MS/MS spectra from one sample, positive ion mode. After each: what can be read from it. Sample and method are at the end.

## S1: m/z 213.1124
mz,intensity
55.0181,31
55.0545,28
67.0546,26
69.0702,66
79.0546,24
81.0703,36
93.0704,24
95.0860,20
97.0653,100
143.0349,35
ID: The ion is C11H17O4+. It comes off at 497 s.

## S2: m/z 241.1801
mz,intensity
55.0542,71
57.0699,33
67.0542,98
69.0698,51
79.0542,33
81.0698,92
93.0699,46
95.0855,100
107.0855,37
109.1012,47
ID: Ion C14H25O3+, likely [M+H]+ of C14H24O3; structure open. It comes off at 502 s.

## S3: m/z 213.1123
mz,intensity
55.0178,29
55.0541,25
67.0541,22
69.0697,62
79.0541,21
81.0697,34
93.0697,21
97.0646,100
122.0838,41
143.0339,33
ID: Fragments: 143.0339 C6H7O4+, 97.0646 C6H9O+, 81.0697 C6H9+, 69.0697 C5H9+. The ion is C11H17O4+. It comes off at 505 s.

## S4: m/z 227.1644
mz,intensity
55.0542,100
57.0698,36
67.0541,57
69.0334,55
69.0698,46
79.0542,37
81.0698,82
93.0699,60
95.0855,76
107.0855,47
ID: Level 4: C13H23O3+. It comes off at 505 s.

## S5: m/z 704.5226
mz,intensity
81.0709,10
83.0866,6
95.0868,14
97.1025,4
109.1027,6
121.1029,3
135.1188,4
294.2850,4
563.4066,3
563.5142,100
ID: The ion is C38H75NO8P+. It comes off at 507 s.

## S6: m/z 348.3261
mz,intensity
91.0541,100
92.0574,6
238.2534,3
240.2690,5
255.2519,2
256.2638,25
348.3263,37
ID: Fragment formulas: 256.2638 C16H34NO+, 240.2690 C16H34N+, 91.0541 C7H7+. The ion is C23H42NO+. It comes off at 508 s.

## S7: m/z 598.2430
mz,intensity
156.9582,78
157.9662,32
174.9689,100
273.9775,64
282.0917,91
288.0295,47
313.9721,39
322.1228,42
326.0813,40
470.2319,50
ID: Unassigned. It comes off at 511 s.

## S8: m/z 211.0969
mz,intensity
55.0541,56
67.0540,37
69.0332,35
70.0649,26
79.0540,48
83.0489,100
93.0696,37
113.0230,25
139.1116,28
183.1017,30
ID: Main product ions: 93.0696 C7H9+, 83.0489 C5H7O+, 79.0540 C6H7+, 69.0332 C4H5O+, 67.0540 C5H7+, 55.0541 C4H7+. Formula only (level 4): ion C11H15O4+; adduct uncertain. It comes off at 513 s.

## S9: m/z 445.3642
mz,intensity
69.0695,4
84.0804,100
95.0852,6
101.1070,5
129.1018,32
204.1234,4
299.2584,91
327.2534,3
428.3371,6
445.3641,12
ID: Best ion formula, uncertain: C24H49N2O5+. It comes off at 513 s.

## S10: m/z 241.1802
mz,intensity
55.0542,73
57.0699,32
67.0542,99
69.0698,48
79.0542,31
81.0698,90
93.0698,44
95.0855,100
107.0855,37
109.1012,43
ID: Fragments: 95.0855 C7H11+, 81.0698 C6H9+, 67.0542 C5H7+, 55.0542 C4H7+. Ion C14H25O3+, likely [M+H]+ of C14H24O3; structure open. It comes off at 513 s.

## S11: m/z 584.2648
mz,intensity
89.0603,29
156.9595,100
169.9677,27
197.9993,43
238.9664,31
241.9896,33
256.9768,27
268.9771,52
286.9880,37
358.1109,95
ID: Not annotated. It comes off at 513 s.

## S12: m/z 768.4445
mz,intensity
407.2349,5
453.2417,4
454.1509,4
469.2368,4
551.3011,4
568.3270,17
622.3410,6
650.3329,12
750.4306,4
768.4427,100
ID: Unknown. It comes off at 514 s.

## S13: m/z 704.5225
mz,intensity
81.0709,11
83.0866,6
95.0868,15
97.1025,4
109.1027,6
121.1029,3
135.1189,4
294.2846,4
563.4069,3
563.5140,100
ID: The ion is C38H75NO8P+. It comes off at 516 s.

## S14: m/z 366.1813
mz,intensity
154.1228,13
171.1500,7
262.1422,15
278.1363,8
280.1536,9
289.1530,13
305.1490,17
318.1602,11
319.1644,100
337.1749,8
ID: Unknown. It comes off at 518 s.

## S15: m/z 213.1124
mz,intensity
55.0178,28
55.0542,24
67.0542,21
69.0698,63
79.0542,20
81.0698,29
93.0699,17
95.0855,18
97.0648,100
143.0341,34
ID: The ion is C11H17O4+. It comes off at 524 s.

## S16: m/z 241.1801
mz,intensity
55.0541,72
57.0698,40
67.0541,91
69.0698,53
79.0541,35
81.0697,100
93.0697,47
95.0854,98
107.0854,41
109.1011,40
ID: Assigned ions: 95.0854 C7H11+, 81.0697 C6H9+. The ion is C14H25O3+. It comes off at 525 s.

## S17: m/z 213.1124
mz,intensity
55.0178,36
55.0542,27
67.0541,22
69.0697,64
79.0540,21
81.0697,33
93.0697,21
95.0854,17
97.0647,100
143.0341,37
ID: The ion is C11H17O4+. It comes off at 528 s.

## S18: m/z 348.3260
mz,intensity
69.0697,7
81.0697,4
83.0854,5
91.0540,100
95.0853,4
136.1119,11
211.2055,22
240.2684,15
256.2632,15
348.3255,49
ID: The ion is C23H42NO+. Likely class: Benzene and substituted derivatives. It comes off at 534 s.

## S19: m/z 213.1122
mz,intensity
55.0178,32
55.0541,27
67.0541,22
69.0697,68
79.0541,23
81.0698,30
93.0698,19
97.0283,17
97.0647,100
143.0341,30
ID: The ion is C11H17O4+. It comes off at 535 s.

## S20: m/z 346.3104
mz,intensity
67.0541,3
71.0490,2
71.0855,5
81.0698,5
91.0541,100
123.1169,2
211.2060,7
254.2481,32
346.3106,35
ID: Ion C23H40NO+, likely [M]+ of C23H40NO; structure open. It comes off at 538 s.
Structure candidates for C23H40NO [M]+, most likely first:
- CC(=O)CCCCCCCCCCCC[N+](C)(C)Cc1ccccc1: 6%
- CCCCCCCCCCCC(=O)CC[N+](C)(C)Cc1ccccc1 (in silico): 4%
- CCCCCCCCC(=O)CCCCC[N+](C)(C)Cc1ccccc1 (in silico): 3%
- none of these: 87%

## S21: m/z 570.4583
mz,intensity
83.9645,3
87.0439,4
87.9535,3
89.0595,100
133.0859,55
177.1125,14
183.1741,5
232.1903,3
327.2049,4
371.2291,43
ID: Ion C29H64NO9+, likely [M+NH4]+ of C29H60O9; structure open. It comes off at 539 s.
Structure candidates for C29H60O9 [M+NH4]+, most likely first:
- CCCCCCCCCCCC(C)OCCOCCOCCOCCOCCOCCOCCOCCO: 26%
- CCCCCCCCCCCCCOCCOCCOCCOCCOCCOCCOCCOCCO: 14%
- CCCCCCCCCCC(CC)OCCOCCOCCOCCOCCOCCOCCOCCO (in silico): 4%
- CCCCCCC(CCCCCC)OCCOCCOCCOCCOCCOCCOCCOCCO (in silico): 3%
- none of these: 53%

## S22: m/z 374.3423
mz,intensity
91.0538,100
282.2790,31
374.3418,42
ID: Ion C25H44NO+, likely [M]+ of C25H44NO; structure open. It comes off at 540 s.
Structure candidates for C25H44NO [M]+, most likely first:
- benzyl-hexadecanoyl-dimethylazanium, CCCCCCCCCCCCCCCC(=O)[N+](C)(C)Cc1ccccc1: 26%
- CCCCCCCCCCC(=O)CCCCC[N+](C)(C)Cc1ccccc1 (in silico): 6%
- none of these: 68%

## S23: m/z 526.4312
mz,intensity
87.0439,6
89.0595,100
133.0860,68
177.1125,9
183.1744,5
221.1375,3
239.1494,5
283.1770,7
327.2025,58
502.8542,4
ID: Ion C27H60NO8+, likely [M+NH4]+ of C27H56O8; structure open. It comes off at 541 s.
Structure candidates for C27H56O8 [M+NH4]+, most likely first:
- CCCCCCCCCCCCCOCCOCCOCCOCCOCCOCCOCCO: 19%
- CCCCCCCCCCCC(C)OCCOCCOCCOCCOCCOCCOCCO (in silico): 10%
- none of these: 71%

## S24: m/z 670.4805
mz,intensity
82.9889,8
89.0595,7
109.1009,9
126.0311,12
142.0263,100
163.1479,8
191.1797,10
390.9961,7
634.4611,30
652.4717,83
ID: Fragment formulas: 652.4717 C37H67NO6P+, 634.4611 C37H65NO5P+, 191.1797 C14H23+, 142.0263 C2H9NO4P+, 126.0311 C2H9NO3P+, 109.1009 C8H13+. Best formula C37H68NO7P as [M+H]+; not identified further. It comes off at 542 s.

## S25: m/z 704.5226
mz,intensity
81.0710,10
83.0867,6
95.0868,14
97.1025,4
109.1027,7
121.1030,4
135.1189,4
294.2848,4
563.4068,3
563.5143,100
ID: The ion is C38H75NO8P+. It comes off at 543 s.

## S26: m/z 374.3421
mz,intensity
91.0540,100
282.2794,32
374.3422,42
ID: Peaks explained: 282.2794 C18H36NO+, 91.0540 C7H7+. Ion C25H44NO+, likely [M]+ of C25H44NO; structure open. It comes off at 545 s.
Structure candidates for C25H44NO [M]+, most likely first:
- benzyl-hexadecanoyl-dimethylazanium, CCCCCCCCCCCCCCCC(=O)[N+](C)(C)Cc1ccccc1: 26%
- CCCCCCCCCCC(=O)CCCCC[N+](C)(C)Cc1ccccc1 (in silico): 6%
- none of these: 68%

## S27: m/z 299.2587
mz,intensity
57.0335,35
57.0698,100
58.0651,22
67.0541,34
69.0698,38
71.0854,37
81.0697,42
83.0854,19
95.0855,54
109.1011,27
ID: The ion is C18H35O3+. It comes off at 546 s.

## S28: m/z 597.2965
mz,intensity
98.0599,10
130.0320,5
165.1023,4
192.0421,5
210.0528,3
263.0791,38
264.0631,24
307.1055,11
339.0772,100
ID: No annotation. It comes off at 549 s.

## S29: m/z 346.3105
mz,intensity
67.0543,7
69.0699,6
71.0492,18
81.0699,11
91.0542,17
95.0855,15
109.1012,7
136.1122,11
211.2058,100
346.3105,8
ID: Fragment formulas: 211.2058 C14H27O+, 136.1122 C9H14N+, 95.0855 C7H11+, 91.0542 C7H7+, 81.0699 C6H9+, 71.0492 C4H7O+. Ion C23H40NO+, likely [M]+ of C23H40NO; structure open. It comes off at 553 s.
Structure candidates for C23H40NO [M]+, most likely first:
- CCCCCCCCCCC(=O)CCC[N+](C)(C)Cc1ccccc1 (in silico): 17%
- none of these: 83%

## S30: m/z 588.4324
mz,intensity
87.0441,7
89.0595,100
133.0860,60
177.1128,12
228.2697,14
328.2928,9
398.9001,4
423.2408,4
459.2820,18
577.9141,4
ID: Ion C28H62NO11+, likely [M+NH4]+ of C28H58O11; structure open. It comes off at 554 s.
Structure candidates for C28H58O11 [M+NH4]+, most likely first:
- CCCCCCCCOCCOCCOCCOCCOCCOCCOCCOCCOCCOCCO: 35%
- CCCCC(CC)COCCOCCOCCOCCOCCOCCOCCOCCOCCOCCO: 7%
- none of these: 58%

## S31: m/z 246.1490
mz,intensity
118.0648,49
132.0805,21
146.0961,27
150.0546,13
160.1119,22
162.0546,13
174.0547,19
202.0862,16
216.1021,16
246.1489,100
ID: The ion is C15H20NO2+. It comes off at 555 s.

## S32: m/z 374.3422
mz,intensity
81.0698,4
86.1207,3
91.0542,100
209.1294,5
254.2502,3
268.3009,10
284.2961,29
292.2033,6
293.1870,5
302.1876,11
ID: Fragment formulas: 268.3009 C18H38N+, 91.0542 C7H7+, 81.0698 C6H9+. The ion is C25H44NO+. It comes off at 555 s.
Structure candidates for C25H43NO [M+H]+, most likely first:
- n-benzyloctadecanamide, CCCCCCCCCCCCCCCCCC(=O)NCc1ccccc1: 41%
- none of these: 59%

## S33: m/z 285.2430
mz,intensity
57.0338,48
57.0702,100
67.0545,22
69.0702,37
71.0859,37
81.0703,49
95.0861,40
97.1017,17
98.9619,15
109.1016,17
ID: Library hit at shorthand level: MG 14:0 | C17H34O4 | [M+H-H2O]+. It comes off at 555 s.

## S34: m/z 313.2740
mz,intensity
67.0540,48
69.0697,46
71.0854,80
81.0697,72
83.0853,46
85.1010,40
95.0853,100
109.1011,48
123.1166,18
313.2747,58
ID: Fragment formulas: 95.0853 C7H11+, 71.0854 C5H11+. The ion is C19H37O3+. It comes off at 560 s.

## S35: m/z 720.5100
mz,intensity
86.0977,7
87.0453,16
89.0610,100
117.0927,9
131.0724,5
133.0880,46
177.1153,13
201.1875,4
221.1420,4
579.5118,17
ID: Not annotated. It comes off at 561 s.

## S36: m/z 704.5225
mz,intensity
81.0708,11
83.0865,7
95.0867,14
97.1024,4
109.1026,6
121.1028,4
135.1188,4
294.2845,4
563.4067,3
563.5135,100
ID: The ion is C38H75NO8P+. It comes off at 567 s.

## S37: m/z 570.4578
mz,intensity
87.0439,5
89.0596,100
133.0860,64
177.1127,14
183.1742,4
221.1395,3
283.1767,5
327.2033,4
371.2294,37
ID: Ion C29H64NO9+, likely [M+NH4]+ of C29H60O9; structure open. It comes off at 568 s.
Structure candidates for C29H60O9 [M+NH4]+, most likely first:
- CCCCCCCCCCCC(C)OCCOCCOCCOCCOCCOCCOCCOCCO: 26%
- CCCCCCCCCCCCCOCCOCCOCCOCCOCCOCCOCCOCCO: 14%
- CCCCCCCCCCC(CC)OCCOCCOCCOCCOCCOCCOCCOCCO (in silico): 4%
- CCCCCCC(CCCCCC)OCCOCCOCCOCCOCCOCCOCCOCCO (in silico): 3%
- none of these: 53%

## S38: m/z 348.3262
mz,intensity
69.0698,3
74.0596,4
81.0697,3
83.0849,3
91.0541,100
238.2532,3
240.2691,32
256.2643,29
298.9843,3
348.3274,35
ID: The ion is C23H42NO+. It comes off at 569 s.

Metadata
Species: Streptomyces coelicolor
Instrument: Orbitrap ID-X
Study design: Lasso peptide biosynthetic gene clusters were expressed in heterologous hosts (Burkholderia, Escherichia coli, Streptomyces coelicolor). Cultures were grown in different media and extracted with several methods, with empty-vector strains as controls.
Method: Orbitrap ID-X LC-MS/MS
Extract: butanol
Study: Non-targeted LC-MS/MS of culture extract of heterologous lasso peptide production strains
